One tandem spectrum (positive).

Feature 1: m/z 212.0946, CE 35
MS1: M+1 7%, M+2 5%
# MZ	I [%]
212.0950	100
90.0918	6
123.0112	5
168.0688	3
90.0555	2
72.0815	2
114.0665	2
Composition C7H18NO4S+; not identified further. Confidence 0.95. RT = 8.7 min.
Candidates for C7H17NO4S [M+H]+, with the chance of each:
- 0.30 C[N+](C)(CCO)CCCS(=O)(=O)[O-]
- 0.70 not listed
Peaks:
- 72.0815 C4H10N+ loss of C3H8O4S
- 90.0555 C3H8NO2+ loss of C4H10O2S
- 90.0918 C4H12NO+ loss of C3H6O3S
- 123.0112 C3H7O3S+ loss of C4H11NO
- 168.0688 C5H14NO3S+ loss of C2H4O
- 212.0950 C7H18NO4S+ precursor

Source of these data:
Sample origin: Mus musculus
Acquired on: Thermo Q Exactive Orbitrap
Material: fetal brain
Time: embryonic day 15
Health: normal pregnancy (euglycemic)
Genotype: wild type dam
Treatment: 13C-glucose infusion of dam for 3 hours
Data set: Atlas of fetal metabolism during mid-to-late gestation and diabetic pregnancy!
